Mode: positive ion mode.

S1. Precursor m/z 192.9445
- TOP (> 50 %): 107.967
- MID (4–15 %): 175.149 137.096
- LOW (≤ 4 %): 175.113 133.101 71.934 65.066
Not annotated. Eluted at 16.4 min. CE 30.

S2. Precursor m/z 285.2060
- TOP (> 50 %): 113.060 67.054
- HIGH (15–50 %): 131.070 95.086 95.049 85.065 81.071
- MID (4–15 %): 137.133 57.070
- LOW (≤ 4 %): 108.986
Ion formula C16H29O4+; adduct and structure open. Estimated probability 1.00. Eluted at 16.5 min. CE 30.
Fragment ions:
  57.070 C4H9+
  67.054 C5H7+
  81.071 C6H9+
  85.065 C5H9O+
  95.049 C6H7O+ (C10H22O3 lost)
  95.086 C7H11+ (C9H18O4 lost)
  113.060 C6H9O2+ (C10H20O2 lost)
  131.070 C6H11O3+ (C10H18O lost)
  137.133 C10H17+ (C6H12O4 lost)

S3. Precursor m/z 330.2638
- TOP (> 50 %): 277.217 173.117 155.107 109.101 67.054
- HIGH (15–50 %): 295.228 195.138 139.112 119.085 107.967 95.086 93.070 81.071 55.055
Likely formula C18H32O4 ([M+NH4]+, ion C18H36NO4+). Estimated probability 0.93. Eluted at 16.5 min. CE 30.
Fragment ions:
  55.055 C4H7+
  67.054 C5H7+
  81.071 C6H9+
  93.070 C7H9+
  95.086 C7H11+
  109.101 C8H13+
  119.085 C9H11+
  139.112 C9H15O+ (C9H21NO3 lost)
  155.107 C9H15O2+ (C9H21NO2 lost)
  173.117 C9H17O3+ (C9H19NO lost)
  277.217 C18H29O2+ (2 H2O + NH3 lost)
  295.228 C18H31O3+ (H2O + NH3 lost)

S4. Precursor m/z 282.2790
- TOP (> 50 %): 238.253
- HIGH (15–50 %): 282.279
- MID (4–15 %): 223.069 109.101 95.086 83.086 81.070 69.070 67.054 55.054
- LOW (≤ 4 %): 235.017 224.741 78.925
Ion formula C18H36NO+; adduct and structure open. Estimated probability 1.00. Eluted at 16.5 min. CE 30.
Fragment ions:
  55.054 C4H7+
  67.054 C5H7+
  69.070 C5H9+
  81.070 C6H9+
  83.086 C6H11+ (C12H25NO lost)
  95.086 C7H11+ (C11H25NO lost)
  109.101 C8H13+ (C10H23NO lost)
  238.253 C16H32N+ (C2H4O lost)
  282.279 C18H36NO+ precursor

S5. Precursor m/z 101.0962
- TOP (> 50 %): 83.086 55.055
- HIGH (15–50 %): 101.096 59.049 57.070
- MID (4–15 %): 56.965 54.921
Likely formula C6H12O ([M+H]+, ion C6H13O+). Estimated probability 0.73. Eluted at 16.5 min. CE 30.
Fragment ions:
  55.055 C4H7+ (C2H6O lost)
  57.070 C4H9+ (C2H4O lost)
  59.049 C3H7O+ (C3H6 lost)
  83.086 C6H11+ (H2O lost)
  101.096 C6H13O+ precursor

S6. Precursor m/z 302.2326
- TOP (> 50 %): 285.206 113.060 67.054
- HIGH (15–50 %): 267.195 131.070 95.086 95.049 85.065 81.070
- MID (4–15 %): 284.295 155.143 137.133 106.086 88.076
Ion formula C16H32NO4+; adduct and structure open. Estimated probability 1.00. Eluted at 16.5 min. CE 30.
Fragment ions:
  67.054 C5H7+
  81.070 C6H9+
  85.065 C5H9O+
  95.049 C6H7O+
  95.086 C7H11+
  113.060 C6H9O2+ (C10H23NO2 lost)
  131.070 C6H11O3+ (C10H21NO lost)
  137.133 C10H17+ (C6H15NO4 lost)
  155.143 C10H19O+ (C6H13NO3 lost)
  267.195 C16H27O3+ (H2O + NH3 lost)
  285.206 C16H29O4+ (NH3 lost)

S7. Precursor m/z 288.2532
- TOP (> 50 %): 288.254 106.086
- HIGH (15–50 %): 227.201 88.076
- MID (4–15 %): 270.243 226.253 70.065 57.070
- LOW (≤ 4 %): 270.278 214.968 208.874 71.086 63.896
[M+H]+ of Lauryl diethanolamide (C16H33NO3); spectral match. C(O)CN(CCO)C(=O)CCCCCCCCCCC Chain, branch and double-bond positions are not determined. Eluted at 16.5 min. CE 30.
Fragment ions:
  57.070 C4H9+
  70.065 C4H8N+
  71.086 C5H11+
  88.076 C4H10NO+
  106.086 C4H12NO2+ (C12H22O lost)
  227.201 C14H27O2+ (C2H7NO lost)
  270.243 C16H32NO2+ (H2O lost)
  288.254 C16H34NO3+ precursor

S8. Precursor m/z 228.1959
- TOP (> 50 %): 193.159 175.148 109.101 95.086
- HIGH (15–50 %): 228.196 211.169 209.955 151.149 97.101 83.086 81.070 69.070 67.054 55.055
Ion formula C13H26NO2+; adduct and structure open. Likely class: Fatty Acyls. Estimated probability 1.00. Eluted at 16.5 min. CE 30.
Fragment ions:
  55.055 C4H7+ (C9H19NO2 lost)
  67.054 C5H7+ (C8H19NO2 lost)
  69.070 C5H9+ (C8H17NO2 lost)
  81.070 C6H9+ (C7H17NO2 lost)
  83.086 C6H11+ (C7H15NO2 lost)
  95.086 C7H11+ (C6H15NO2 lost)
  97.101 C7H13+ (C6H13NO2 lost)
  109.101 C8H13+ (C5H13NO2 lost)
  151.149 C11H19+ (C2H7NO2 lost)
  175.148 C13H19+ (2 H2O + NH3 lost)
  193.159 C13H21O+ (H2O + NH3 lost)
  211.169 C13H23O2+ (NH3 lost)
  228.196 C13H26NO2+ precursor

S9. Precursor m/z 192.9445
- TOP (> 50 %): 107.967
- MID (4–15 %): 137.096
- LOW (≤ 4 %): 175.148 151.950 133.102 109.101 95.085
Unknown. Eluted at 16.5 min. CE 30.

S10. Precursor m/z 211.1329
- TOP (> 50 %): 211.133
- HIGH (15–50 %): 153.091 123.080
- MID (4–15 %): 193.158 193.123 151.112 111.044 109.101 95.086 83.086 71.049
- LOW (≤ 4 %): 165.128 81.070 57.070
Likely formula C12H18O3 ([M+H]+, ion C12H19O3+). Estimated probability 0.80. Eluted at 16.5 min. CE 30.
Fragment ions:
  57.070 C4H9+ (C8H10O3 lost)
  71.049 C4H7O+ (C8H12O2 lost)
  81.070 C6H9+ (C6H10O3 lost)
  83.086 C6H11+ (C6H8O3 lost)
  95.086 C7H11+ (C5H8O3 lost)
  109.101 C8H13+ (C4H6O3 lost)
  111.044 C6H7O2+ (C6H12O lost)
  123.080 C8H11O+ (C4H8O2 lost)
  151.112 C10H15O+ (C2H4O2 lost)
  153.091 C9H13O2+ (C3H6O lost)
  165.128 C11H17O+ (CH2O2 lost)
  193.123 C12H17O2+ (H2O lost)
  211.133 C12H19O3+ precursor

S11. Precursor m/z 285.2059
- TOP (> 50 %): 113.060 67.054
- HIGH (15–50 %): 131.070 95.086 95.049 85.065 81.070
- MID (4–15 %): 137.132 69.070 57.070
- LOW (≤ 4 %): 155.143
Ion formula C16H29O4+; adduct and structure open. Estimated probability 1.00. Eluted at 16.5 min. CE 30.
Fragment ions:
  57.070 C4H9+
  67.054 C5H7+
  69.070 C5H9+
  81.070 C6H9+
  85.065 C5H9O+
  95.049 C6H7O+ (C10H22O3 lost)
  95.086 C7H11+ (C9H18O4 lost)
  113.060 C6H9O2+ (C10H20O2 lost)
  131.070 C6H11O3+ (C10H18O lost)
  137.132 C10H17+ (C6H12O4 lost)

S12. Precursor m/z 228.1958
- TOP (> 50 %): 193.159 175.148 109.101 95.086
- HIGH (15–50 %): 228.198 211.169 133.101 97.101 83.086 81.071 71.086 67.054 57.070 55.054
Ion formula C13H26NO2+; adduct and structure open. Estimated probability 1.00. Eluted at 16.6 min. CE 30.
Fragment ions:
  55.054 C4H7+ (C9H19NO2 lost)
  57.070 C4H9+ (C9H17NO2 lost)
  67.054 C5H7+ (C8H19NO2 lost)
  71.086 C5H11+ (C8H15NO2 lost)
  81.071 C6H9+ (C7H17NO2 lost)
  83.086 C6H11+ (C7H15NO2 lost)
  95.086 C7H11+ (C6H15NO2 lost)
  97.101 C7H13+ (C6H13NO2 lost)
  109.101 C8H13+ (C5H13NO2 lost)
  133.101 C10H13+ (C3H13NO2 lost)
  175.148 C13H19+ (2 H2O + NH3 lost)
  193.159 C13H21O+ (H2O + NH3 lost)
  211.169 C13H23O2+ (NH3 lost)
  228.198 C13H26NO2+ precursor

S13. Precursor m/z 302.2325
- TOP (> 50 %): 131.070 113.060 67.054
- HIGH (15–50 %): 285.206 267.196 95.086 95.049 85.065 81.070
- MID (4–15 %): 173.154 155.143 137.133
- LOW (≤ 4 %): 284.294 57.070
Ion formula C16H32NO4+; adduct and structure open. Estimated probability 1.00. Eluted at 16.6 min. CE 30.
Fragment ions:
  67.054 C5H7+
  81.070 C6H9+
  85.065 C5H9O+
  95.049 C6H7O+
  95.086 C7H11+
  113.060 C6H9O2+ (C10H23NO2 lost)
  131.070 C6H11O3+ (C10H21NO lost)
  137.133 C10H17+ (C6H15NO4 lost)
  155.143 C10H19O+ (C6H13NO3 lost)
  173.154 C10H21O2+ (C6H11NO2 lost)
  267.196 C16H27O3+ (H2O + NH3 lost)
  285.206 C16H29O4+ (NH3 lost)

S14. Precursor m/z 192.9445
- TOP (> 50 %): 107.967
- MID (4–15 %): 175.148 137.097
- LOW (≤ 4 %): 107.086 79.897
Unassigned. Eluted at 16.6 min. CE 30.

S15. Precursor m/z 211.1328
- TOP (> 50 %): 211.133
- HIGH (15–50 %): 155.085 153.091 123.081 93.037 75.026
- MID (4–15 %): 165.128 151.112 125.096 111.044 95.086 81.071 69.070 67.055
Ion formula C12H19O3+; adduct and structure open. Estimated probability 0.93. Eluted at 16.6 min. CE 30.
Fragment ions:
  67.055 C5H7+ (C7H12O3 lost)
  69.070 C5H9+ (C7H10O3 lost)
  81.071 C6H9+ (C6H10O3 lost)
  95.086 C7H11+ (C5H8O3 lost)
  111.044 C6H7O2+ (C6H12O lost)
  123.081 C8H11O+ (C4H8O2 lost)
  125.096 C8H13O+ (C4H6O2 lost)
  151.112 C10H15O+ (C2H4O2 lost)
  153.091 C9H13O2+ (C3H6O lost)
  165.128 C11H17O+ (CH2O2 lost)
  211.133 C12H19O3+ precursor

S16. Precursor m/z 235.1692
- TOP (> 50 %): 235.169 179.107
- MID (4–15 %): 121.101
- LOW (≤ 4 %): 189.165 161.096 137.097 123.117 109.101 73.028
Ion formula C15H23O2+; adduct and structure open. Estimated probability 0.99. Eluted at 16.6 min. CE 30.
Fragment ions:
  109.101 C8H13+ (C7H10O2 lost)
  121.101 C9H13+ (C6H10O2 lost)
  137.097 C9H13O+ (C6H10O lost)
  179.107 C11H15O2+ (C4H8 lost)
  189.165 C14H21+ (CH2O2 lost)
  235.169 C15H23O2+ precursor

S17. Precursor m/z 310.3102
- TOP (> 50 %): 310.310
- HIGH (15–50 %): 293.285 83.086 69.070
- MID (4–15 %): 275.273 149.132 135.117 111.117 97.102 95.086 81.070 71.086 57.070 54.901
Ion formula C20H40NO+; adduct and structure open. Estimated probability 1.00. Eluted at 16.7 min. CE 30.
Fragment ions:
  57.070 C4H9+
  69.070 C5H9+
  71.086 C5H11+
  81.070 C6H9+
  83.086 C6H11+
  95.086 C7H11+
  97.102 C7H13+
  111.117 C8H15+ (C12H25NO lost)
  135.117 C10H15+ (C10H25NO lost)
  149.132 C11H17+ (C9H23NO lost)
  275.273 C20H35+ (H2O + NH3 lost)
  293.285 C20H37O+ (NH3 lost)
  310.310 C20H40NO+ precursor

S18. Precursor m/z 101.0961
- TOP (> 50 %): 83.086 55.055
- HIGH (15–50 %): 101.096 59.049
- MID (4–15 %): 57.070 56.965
Likely formula C6H12O ([M+H]+, ion C6H13O+). Estimated probability 0.73. Eluted at 16.7 min. CE 30.
Fragment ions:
  55.055 C4H7+ (C2H6O lost)
  57.070 C4H9+ (C2H4O lost)
  59.049 C3H7O+ (C3H6 lost)
  83.086 C6H11+ (H2O lost)
  101.096 C6H13O+ precursor

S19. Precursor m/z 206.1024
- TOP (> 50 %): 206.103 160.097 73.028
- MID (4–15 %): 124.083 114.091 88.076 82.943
Ion formula C8H16NO5+; adduct and structure open. Likely class: Carboxylic acids and derivatives. Estimated probability 1.00. Eluted at 16.7 min. CE 30.
Fragment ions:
  73.028 C3H5O2+ (C5H11NO3 lost)
  88.076 C4H10NO+ (C4H6O4 lost)
  114.091 C6H12NO+ (C2H4O4 lost)
  160.097 C7H14NO3+ (CH2O2 lost)
  206.103 C8H16NO5+ precursor

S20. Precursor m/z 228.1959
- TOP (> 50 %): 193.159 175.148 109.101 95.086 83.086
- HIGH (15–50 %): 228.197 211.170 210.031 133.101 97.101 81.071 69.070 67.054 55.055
Ion formula C13H26NO2+; adduct and structure open. Likely class: Fatty Acyls. Estimated probability 1.00. Eluted at 16.7 min. CE 30.
Fragment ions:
  55.055 C4H7+ (C9H19NO2 lost)
  67.054 C5H7+ (C8H19NO2 lost)
  69.070 C5H9+ (C8H17NO2 lost)
  81.071 C6H9+ (C7H17NO2 lost)
  83.086 C6H11+ (C7H15NO2 lost)
  95.086 C7H11+ (C6H15NO2 lost)
  97.101 C7H13+ (C6H13NO2 lost)
  109.101 C8H13+ (C5H13NO2 lost)
  133.101 C10H13+ (C3H13NO2 lost)
  175.148 C13H19+ (2 H2O + NH3 lost)
  193.159 C13H21O+ (H2O + NH3 lost)
  211.170 C13H23O2+ (NH3 lost)
  228.197 C13H26NO2+ precursor

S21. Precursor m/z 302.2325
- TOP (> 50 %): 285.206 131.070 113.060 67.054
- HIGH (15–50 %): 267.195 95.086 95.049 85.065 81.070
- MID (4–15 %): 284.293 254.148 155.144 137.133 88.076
Ion formula C16H32NO4+; adduct and structure open. Estimated probability 1.00. Eluted at 16.7 min. CE 30.
Fragment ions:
  67.054 C5H7+
  81.070 C6H9+
  85.065 C5H9O+
  95.049 C6H7O+
  95.086 C7H11+
  113.060 C6H9O2+ (C10H23NO2 lost)
  131.070 C6H11O3+ (C10H21NO lost)
  137.133 C10H17+ (C6H15NO4 lost)
  155.144 C10H19O+ (C6H13NO3 lost)
  267.195 C16H27O3+ (H2O + NH3 lost)
  285.206 C16H29O4+ (NH3 lost)

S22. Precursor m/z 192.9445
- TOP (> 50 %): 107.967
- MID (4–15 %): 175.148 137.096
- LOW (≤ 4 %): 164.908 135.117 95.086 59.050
Unknown. Eluted at 16.7 min. CE 30.

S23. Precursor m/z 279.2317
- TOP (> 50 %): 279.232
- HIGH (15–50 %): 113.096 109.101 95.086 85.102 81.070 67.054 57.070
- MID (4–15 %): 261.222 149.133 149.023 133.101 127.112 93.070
Ion formula C18H31O2+; adduct and structure open. May be an in-source fragment. Estimated probability 1.00. Eluted at 16.7 min. CE 30.
Fragment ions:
  57.070 C4H9+
  67.054 C5H7+
  81.070 C6H9+ (C12H22O2 lost)
  85.102 C6H13+ (C12H18O2 lost)
  93.070 C7H9+ (C11H22O2 lost)
  95.086 C7H11+ (C11H20O2 lost)
  109.101 C8H13+ (C10H18O2 lost)
  113.096 C7H13O+ (C11H18O lost)
  127.112 C8H15O+ (C10H16O lost)
  133.101 C10H13+ (C8H18O2 lost)
  149.133 C11H17+ (C7H14O2 lost)
  261.222 C18H29O+ (H2O lost)
  279.232 C18H31O2+ precursor

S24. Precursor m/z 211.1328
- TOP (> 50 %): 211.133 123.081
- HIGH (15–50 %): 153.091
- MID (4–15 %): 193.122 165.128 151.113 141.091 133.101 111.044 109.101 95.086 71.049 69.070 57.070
Ion formula C12H19O3+; adduct and structure open. Estimated probability 1.00. Eluted at 16.7 min. CE 30.
Fragment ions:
  57.070 C4H9+ (C8H10O3 lost)
  69.070 C5H9+ (C7H10O3 lost)
  71.049 C4H7O+ (C8H12O2 lost)
  95.086 C7H11+ (C5H8O3 lost)
  109.101 C8H13+ (C4H6O3 lost)
  111.044 C6H7O2+ (C6H12O lost)
  123.081 C8H11O+ (C4H8O2 lost)
  133.101 C10H13+ (C2H6O3 lost)
  141.091 C8H13O2+ (C4H6O lost)
  151.113 C10H15O+ (C2H4O2 lost)
  153.091 C9H13O2+ (C3H6O lost)
  165.128 C11H17O+ (CH2O2 lost)
  193.122 C12H17O2+ (H2O lost)
  211.133 C12H19O3+ precursor

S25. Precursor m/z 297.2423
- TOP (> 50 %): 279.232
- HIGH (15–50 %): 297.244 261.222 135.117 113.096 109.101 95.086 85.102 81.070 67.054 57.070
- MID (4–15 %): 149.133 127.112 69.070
Ion formula C18H33O3+; adduct and structure open. Estimated probability 0.99. Eluted at 16.7 min. CE 30.
Fragment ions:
  57.070 C4H9+
  67.054 C5H7+
  69.070 C5H9+
  81.070 C6H9+
  85.102 C6H13+
  95.086 C7H11+
  109.101 C8H13+ (C10H20O3 lost)
  113.096 C7H13O+ (C11H20O2 lost)
  127.112 C8H15O+ (C10H18O2 lost)
  135.117 C10H15+ (C8H18O3 lost)
  149.133 C11H17+ (C7H16O3 lost)
  261.222 C18H29O+ (2 H2O lost)
  279.232 C18H31O2+ (H2O lost)
  297.244 C18H33O3+ precursor

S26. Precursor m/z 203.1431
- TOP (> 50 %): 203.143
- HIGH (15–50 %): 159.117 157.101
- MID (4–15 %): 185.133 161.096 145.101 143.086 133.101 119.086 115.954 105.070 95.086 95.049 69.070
Ion formula C14H19O+; adduct and structure open. Estimated probability 1.00. Eluted at 16.7 min. CE 30.
Fragment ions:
  69.070 C5H9+ (C9H10O lost)
  95.049 C6H7O+ (C8H12 lost)
  95.086 C7H11+ (C7H8O lost)
  105.070 C8H9+ (C6H10O lost)
  119.086 C9H11+ (C5H8O lost)
  133.101 C10H13+ (C4H6O lost)
  143.086 C11H11+ (C3H8O lost)
  145.101 C11H13+ (C3H6O lost)
  157.101 C12H13+ (C2H6O lost)
  159.117 C12H15+ (C2H4O lost)
  161.096 C11H13O+ (C3H6 lost)
  185.133 C14H17+ (H2O lost)
  203.143 C14H19O+ precursor

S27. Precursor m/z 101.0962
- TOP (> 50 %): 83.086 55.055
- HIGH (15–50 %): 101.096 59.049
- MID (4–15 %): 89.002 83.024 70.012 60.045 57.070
Likely formula C6H12O ([M+H]+, ion C6H13O+). Estimated probability 0.72. Eluted at 16.7 min. CE 30.
Fragment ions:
  55.055 C4H7+ (C2H6O lost)
  57.070 C4H9+ (C2H4O lost)
  59.049 C3H7O+ (C3H6 lost)
  83.086 C6H11+ (H2O lost)
  101.096 C6H13O+ precursor

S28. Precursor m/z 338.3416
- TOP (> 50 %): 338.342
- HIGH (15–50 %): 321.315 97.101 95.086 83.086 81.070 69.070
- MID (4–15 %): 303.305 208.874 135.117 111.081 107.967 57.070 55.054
Ion formula C22H44NO+; adduct and structure open. Estimated probability 1.00. Eluted at 16.7 min. CE 30.
Fragment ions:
  55.054 C4H7+
  57.070 C4H9+
  69.070 C5H9+
  81.070 C6H9+
  83.086 C6H11+
  95.086 C7H11+
  97.101 C7H13+
  111.081 C7H11O+
  135.117 C10H15+
  303.305 C22H39+ (H2O + NH3 lost)
  321.315 C22H41O+ (NH3 lost)
  338.342 C22H44NO+ precursor

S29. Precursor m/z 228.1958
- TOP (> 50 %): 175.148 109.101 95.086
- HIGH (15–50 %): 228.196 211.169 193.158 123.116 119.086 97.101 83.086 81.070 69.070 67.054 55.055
Ion formula C13H26NO2+; adduct and structure open. Likely class: Fatty Acyls. Estimated probability 1.00. Eluted at 16.8 min. CE 30.
Fragment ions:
  55.055 C4H7+ (C9H19NO2 lost)
  67.054 C5H7+ (C8H19NO2 lost)
  69.070 C5H9+ (C8H17NO2 lost)
  81.070 C6H9+ (C7H17NO2 lost)
  83.086 C6H11+ (C7H15NO2 lost)
  95.086 C7H11+ (C6H15NO2 lost)
  97.101 C7H13+ (C6H13NO2 lost)
  109.101 C8H13+ (C5H13NO2 lost)
  119.086 C9H11+ (C4H15NO2 lost)
  123.116 C9H15+ (C4H11NO2 lost)
  175.148 C13H19+ (2 H2O + NH3 lost)
  193.158 C13H21O+ (H2O + NH3 lost)
  211.169 C13H23O2+ (NH3 lost)
  228.196 C13H26NO2+ precursor

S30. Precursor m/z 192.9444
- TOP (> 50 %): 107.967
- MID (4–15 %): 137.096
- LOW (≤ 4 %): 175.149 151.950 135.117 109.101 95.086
Not annotated. Eluted at 16.8 min. CE 30.

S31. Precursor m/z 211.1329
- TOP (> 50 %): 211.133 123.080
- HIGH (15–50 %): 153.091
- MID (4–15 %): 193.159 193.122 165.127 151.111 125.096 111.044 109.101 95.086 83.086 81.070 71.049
Ion formula C12H19O3+; adduct and structure open. Estimated probability 1.00. Eluted at 16.8 min. CE 30.
Fragment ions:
  71.049 C4H7O+ (C8H12O2 lost)
  81.070 C6H9+ (C6H10O3 lost)
  83.086 C6H11+ (C6H8O3 lost)
  95.086 C7H11+ (C5H8O3 lost)
  109.101 C8H13+ (C4H6O3 lost)
  111.044 C6H7O2+ (C6H12O lost)
  123.080 C8H11O+ (C4H8O2 lost)
  125.096 C8H13O+ (C4H6O2 lost)
  151.111 C10H15O+ (C2H4O2 lost)
  153.091 C9H13O2+ (C3H6O lost)
  165.127 C11H17O+ (CH2O2 lost)
  193.122 C12H17O2+ (H2O lost)
  211.133 C12H19O3+ precursor

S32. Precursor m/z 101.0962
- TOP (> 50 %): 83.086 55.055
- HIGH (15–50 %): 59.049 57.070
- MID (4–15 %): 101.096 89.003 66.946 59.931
Likely formula C6H12O ([M+H]+, ion C6H13O+). Estimated probability 0.73. Eluted at 16.8 min. CE 30.
Fragment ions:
  55.055 C4H7+ (C2H6O lost)
  57.070 C4H9+ (C2H4O lost)
  59.049 C3H7O+ (C3H6 lost)
  83.086 C6H11+ (H2O lost)
  101.096 C6H13O+ precursor

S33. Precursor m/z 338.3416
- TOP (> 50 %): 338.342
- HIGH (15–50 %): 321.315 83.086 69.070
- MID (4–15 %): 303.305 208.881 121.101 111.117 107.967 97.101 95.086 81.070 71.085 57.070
Ion formula C22H44NO+; adduct and structure open. Estimated probability 1.00. Eluted at 16.8 min. CE 30.
Fragment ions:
  57.070 C4H9+
  69.070 C5H9+
  71.085 C5H11+
  81.070 C6H9+
  83.086 C6H11+
  95.086 C7H11+
  97.101 C7H13+
  111.117 C8H15+
  121.101 C9H13+
  303.305 C22H39+ (H2O + NH3 lost)
  321.315 C22H41O+ (NH3 lost)
  338.342 C22H44NO+ precursor

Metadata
Instrument: Thermo Q Exactive Orbitrap
Study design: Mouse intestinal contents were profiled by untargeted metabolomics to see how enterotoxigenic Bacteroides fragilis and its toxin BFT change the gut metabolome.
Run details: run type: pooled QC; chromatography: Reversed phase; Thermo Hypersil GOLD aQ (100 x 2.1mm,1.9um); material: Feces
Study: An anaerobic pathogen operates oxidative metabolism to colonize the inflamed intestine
